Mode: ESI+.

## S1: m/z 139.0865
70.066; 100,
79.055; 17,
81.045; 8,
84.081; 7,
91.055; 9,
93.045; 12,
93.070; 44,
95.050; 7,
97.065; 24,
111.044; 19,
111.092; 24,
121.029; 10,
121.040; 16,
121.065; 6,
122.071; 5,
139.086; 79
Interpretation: Assigned ions: 111.092 C6H11N2+, 97.065 C6H9O+, 93.045 C5H5N2+, 81.045 C4H5N2+, 79.055 C6H7+, 70.066 C4H8N+. The ion is C7H11N2O+. Confidence 0.95. tR 228 s.

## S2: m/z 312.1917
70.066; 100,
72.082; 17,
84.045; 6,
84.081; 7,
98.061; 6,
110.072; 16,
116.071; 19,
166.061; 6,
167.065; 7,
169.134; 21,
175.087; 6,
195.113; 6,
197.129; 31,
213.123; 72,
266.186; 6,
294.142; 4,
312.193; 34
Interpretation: [M+H]+ of C15H25N3O4: Val-pro-pro, CC(C)C(N)C(=O)N1CCCC1C(=O)N1CCCC1C(=O)O, or an isomer much like it. Class: Polypeptides. Confidence 0.95. tR 211 s.
Structure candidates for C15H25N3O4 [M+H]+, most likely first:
- Val-pro-pro, CC(C)C(N)C(=O)N1CCCC1C(=O)N1CCCC1C(=O)O (95%)
- something else (5%)

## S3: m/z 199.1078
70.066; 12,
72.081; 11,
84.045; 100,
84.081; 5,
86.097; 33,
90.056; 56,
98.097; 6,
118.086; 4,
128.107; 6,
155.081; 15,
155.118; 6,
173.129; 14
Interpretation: The ion is C9H15N2O3+. Confidence 0.99. tR 190 s.

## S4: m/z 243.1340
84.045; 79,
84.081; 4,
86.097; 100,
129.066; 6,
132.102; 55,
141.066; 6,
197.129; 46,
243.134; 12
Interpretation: Fragment formulas: 132.102 C6H14NO2+, 86.097 C5H12N+, 84.045 C4H6NO+. Ion C11H19N2O4+, likely [M+H]+ of C11H18N2O4; structure open. Class: Carboxylic acids and derivatives. Confidence 0.83. tR 219 s.
Structure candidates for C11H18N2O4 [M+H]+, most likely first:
- 3-(5-butan-2-yl-3,6-dioxopiperazin-2-yl)propanoic acid, CCC(C)C1NC(=O)C(CCC(=O)O)NC1=O (4%)
- PyroglutamylIsoleucine, CCC(C)C(NC(=O)C1CCC(=O)N1)C(=O)O (4%)
- Pyroglutamylleucine, CC(C)CC(NC(=O)C1CCC(=O)N1)C(=O)O (4%)
- something else (88%)

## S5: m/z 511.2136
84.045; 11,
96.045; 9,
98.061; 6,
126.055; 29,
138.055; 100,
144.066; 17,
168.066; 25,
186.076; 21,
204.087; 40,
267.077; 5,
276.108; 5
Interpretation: Peaks explained: 204.087 C8H14NO5+, 138.055 C7H8NO2+, 126.055 C6H8NO2+. The ion is C20H35N2O13+. Class: Organooxygen compounds. Confidence 1.00. tR 226 s.

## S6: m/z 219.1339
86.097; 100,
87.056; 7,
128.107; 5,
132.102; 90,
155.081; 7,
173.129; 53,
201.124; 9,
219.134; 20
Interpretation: Main product ions: 173.129 C8H17N2O2+, 132.102 C6H14NO2+, 86.097 C5H12N+. Ion C9H19N2O4+, likely [M+H]+ of C9H18N2O4; structure open. Class: Carboxylic acids and derivatives. Confidence 0.97. tR 167 s.
Structure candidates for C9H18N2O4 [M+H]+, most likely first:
- Serylleucine, CC(C)CC(NC(=O)C(N)CO)C(=O)O (30%)
- Ser-Ile, CCC(C)C(NC(=O)C(N)CO)C(=O)O (6%)
- something else (64%)

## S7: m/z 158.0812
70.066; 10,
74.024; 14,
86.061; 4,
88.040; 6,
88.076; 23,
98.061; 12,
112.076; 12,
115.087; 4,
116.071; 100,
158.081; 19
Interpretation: Fragment formulas: 116.071 C5H10NO2+, 112.076 C6H10NO+, 98.061 C5H8NO+, 88.076 C4H10NO+, 74.024 C2H4NO2+, 70.066 C4H8N+. The ion is C7H12NO3+. Confidence 1.00. tR 173 s.

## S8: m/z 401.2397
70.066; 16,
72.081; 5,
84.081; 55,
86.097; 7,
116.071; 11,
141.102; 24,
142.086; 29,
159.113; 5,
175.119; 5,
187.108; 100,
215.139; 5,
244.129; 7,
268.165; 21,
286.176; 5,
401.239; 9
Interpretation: Ion C18H33N4O6+, likely [M+H]+ of C18H32N4O6; structure open. Class: Carboxylic acids and derivatives. Confidence 1.00. tR 232 s.
Structure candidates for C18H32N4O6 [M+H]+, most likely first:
- CC(C)C(NC(=O)C(N)CCCCNCC(=O)O)C(=O)N1CCCC1C(=O)O (in silico) (18%)
- something else (82%)

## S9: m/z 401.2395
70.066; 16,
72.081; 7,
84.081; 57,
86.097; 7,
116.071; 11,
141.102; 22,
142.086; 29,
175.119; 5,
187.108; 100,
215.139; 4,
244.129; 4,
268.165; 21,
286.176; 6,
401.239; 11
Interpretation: Ion C18H33N4O6+, likely [M+H]+ of C18H32N4O6; structure open. Confidence 1.00. tR 208 s.
Structure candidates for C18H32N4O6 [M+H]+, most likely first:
- CC(C)C(NC(=O)C(N)CCCCNCC(=O)O)C(=O)N1CCCC1C(=O)O (in silico) (18%)
- something else (82%)

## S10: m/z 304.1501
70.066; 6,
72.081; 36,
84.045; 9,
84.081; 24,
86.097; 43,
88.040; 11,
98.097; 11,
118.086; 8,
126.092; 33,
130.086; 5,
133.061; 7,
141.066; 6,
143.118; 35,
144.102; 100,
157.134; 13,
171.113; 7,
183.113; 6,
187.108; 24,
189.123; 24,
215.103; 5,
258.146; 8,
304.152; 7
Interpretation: Ion C12H22N3O6+, likely [M+H]+ of C12H21N3O6; structure open. Confidence 0.98. tR 171 s.

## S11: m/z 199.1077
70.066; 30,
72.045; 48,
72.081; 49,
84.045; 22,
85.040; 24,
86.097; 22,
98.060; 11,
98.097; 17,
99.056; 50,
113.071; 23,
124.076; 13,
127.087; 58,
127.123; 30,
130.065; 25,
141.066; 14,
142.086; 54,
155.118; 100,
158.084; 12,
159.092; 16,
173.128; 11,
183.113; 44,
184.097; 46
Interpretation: The ion is C9H15N2O3+. Confidence 0.98. tR 221 s.

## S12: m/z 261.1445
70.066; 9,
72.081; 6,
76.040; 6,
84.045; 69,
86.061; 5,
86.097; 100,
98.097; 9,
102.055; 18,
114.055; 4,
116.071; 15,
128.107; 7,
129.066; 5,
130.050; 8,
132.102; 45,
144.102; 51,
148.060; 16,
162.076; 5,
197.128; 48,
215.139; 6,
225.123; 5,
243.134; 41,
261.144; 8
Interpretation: Peaks explained: 197.128 C10H17N2O2+, 144.102 C7H14NO2+, 86.097 C5H12N+, 84.045 C4H6NO+. Ion C11H21N2O5+, likely [M+H]+ of C11H20N2O5; structure open. Class: Carboxylic acids and derivatives. Confidence 0.97. tR 227 s.

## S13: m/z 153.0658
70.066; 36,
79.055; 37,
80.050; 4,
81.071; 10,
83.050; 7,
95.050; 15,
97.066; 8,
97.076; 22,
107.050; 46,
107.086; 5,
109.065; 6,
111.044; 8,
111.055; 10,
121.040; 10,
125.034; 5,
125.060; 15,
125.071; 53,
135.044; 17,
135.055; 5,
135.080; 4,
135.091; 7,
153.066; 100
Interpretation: Fragment formulas: 125.071 C6H9N2O+, 97.076 C5H9N2+, 79.055 C6H7+, 70.066 C4H8N+. The ion is C7H9N2O2+. Confidence 0.98. tR 186 s.

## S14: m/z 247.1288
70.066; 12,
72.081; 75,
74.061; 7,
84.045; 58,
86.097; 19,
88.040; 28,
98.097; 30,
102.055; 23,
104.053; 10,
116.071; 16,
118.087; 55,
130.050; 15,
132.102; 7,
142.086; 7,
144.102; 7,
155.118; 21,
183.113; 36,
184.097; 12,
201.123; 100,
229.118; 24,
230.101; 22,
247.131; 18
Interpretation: Assigned ions: 201.123 C9H17N2O3+, 183.113 C9H15N2O2+, 118.087 C5H12NO2+, 98.097 C6H12N+, 84.045 C4H6NO+, 72.081 C4H10N+. Ion C10H19N2O5+, likely [M+H]+ of C10H18N2O5; structure open. Class: Carboxylic acids and derivatives. Confidence 0.94. tR 210 s.
Structure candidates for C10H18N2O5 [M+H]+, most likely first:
- gamma-glutamylvaline, CC(C)C(NC(=O)CCC(N)C(=O)O)C(=O)O (25%)
- H-glu-val-oh, CC(C)C(NC(=O)C(N)CCC(=O)O)C(=O)O (7%)
- Asp-Ile, CCC(C)C(NC(=O)C(N)CC(=O)O)C(=O)O (5%)
- 2-amino-5-[[(1S)-1-carboxybutyl]amino]-5-oxopentanoic acid, CCCC(NC(=O)CCC(N)C(=O)O)C(=O)O (4%)
- something else (59%)

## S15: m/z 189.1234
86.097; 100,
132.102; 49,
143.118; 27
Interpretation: Fragments: 143.118 C7H15N2O+, 132.102 C6H14NO2+, 86.097 C5H12N+. Ion C8H17N2O3+, likely [M+H]+ of C8H16N2O3; structure open. Class: Carboxylic acids and derivatives. Confidence 0.98. tR 196 s.
Structure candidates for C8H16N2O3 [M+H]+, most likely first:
- Gly-Ile, CCC(C)C(NC(=O)CN)C(=O)O (16%)
- Gly-Leu, CC(C)CC(NC(=O)CN)C(=O)O (12%)
- something else (72%)

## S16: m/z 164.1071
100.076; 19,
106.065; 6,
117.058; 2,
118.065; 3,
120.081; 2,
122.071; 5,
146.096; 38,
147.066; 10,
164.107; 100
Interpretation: Ion C10H14NO+, likely [M+H]+ of C10H13NO; structure open. Confidence 0.86. tR 176 s.

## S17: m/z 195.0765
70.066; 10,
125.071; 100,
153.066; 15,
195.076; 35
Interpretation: Peaks explained: 153.066 C7H9N2O2+, 125.071 C6H9N2O+, 70.066 C4H8N+. The ion is C9H11N2O3+. Confidence 1.00. tR 167 s.

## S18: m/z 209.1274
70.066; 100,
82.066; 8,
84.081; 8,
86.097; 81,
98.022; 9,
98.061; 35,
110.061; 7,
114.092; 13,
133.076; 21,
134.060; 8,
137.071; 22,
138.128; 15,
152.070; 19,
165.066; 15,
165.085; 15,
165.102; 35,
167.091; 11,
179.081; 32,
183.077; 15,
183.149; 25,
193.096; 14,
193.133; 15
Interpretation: The ion is C11H17N2O2+. Class: Carboxylic acids and derivatives. Confidence 0.99. tR 193 s.

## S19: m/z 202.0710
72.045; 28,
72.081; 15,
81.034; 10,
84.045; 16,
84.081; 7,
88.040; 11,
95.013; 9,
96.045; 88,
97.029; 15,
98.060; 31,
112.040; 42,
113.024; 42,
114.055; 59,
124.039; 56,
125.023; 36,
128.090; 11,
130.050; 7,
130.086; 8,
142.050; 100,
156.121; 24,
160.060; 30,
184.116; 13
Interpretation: The ion is C8H12NO5+. Confidence 1.00. tR 205 s.

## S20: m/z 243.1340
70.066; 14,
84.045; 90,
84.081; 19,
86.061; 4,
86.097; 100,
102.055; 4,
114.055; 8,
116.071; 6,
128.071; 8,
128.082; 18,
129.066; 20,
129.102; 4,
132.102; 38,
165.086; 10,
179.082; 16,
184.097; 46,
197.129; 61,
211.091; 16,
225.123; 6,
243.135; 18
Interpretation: Peaks explained: 197.129 C10H17N2O2+, 184.097 C9H14NO3+, 86.097 C5H12N+, 84.045 C4H6NO+. The ion is C11H19N2O4+. Confidence 1.00. tR 194 s.

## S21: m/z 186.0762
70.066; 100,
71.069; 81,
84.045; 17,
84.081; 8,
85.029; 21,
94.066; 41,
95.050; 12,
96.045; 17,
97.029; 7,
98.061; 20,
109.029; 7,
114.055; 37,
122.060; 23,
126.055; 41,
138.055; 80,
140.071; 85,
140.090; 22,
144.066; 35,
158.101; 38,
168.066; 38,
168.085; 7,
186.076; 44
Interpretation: Main product ions: 168.066 C8H10NO3+, 140.071 C7H10NO2+, 138.055 C7H8NO2+, 126.055 C6H8NO2+, 94.066 C6H8N+, 70.066 C4H8N+. The ion is C8H12NO4+. Confidence 1.00. tR 169 s.

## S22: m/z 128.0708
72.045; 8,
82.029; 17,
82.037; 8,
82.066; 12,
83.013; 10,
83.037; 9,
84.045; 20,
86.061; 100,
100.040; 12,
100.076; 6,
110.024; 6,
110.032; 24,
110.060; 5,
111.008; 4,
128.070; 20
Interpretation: The ion is C6H10NO2+. Confidence 0.98. tR 203 s.

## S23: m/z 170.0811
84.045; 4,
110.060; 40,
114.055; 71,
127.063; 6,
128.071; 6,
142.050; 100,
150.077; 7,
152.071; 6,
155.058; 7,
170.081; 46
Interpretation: The ion is C8H12NO3+. Confidence 1.00. tR 196 s.

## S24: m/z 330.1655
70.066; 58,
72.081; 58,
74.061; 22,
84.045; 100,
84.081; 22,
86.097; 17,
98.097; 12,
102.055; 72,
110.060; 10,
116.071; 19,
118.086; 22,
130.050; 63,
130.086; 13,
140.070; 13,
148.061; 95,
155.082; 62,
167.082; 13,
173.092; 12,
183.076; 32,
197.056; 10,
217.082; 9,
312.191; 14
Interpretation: Main product ions: 148.061 C5H10NO4+, 130.050 C5H8NO3+, 102.055 C4H8NO2+, 84.045 C4H6NO+. Ion C14H24N3O6+, likely [M+H]+ of C14H23N3O6; structure open. Confidence 0.92. tR 195 s.

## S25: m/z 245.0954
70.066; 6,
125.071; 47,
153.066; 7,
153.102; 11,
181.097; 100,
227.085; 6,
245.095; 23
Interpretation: Ion C10H17N2O3S+, likely [M+H]+ of C10H16N2O3S; structure open. Class: Carboxylic acids and derivatives. Confidence 0.98. tR 222 s.
Structure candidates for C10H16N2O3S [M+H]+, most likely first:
- Cyclo(L-Pro-OMet), C[S+]([O-])CCC1NC(=O)C2CCCN2C1=O (36%)
- something else (64%)

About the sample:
Source given for the study: Streptomyces
Acquired on: Q Exactive
Genotype: wild type
Medium: SY
Extract: methanol
Study: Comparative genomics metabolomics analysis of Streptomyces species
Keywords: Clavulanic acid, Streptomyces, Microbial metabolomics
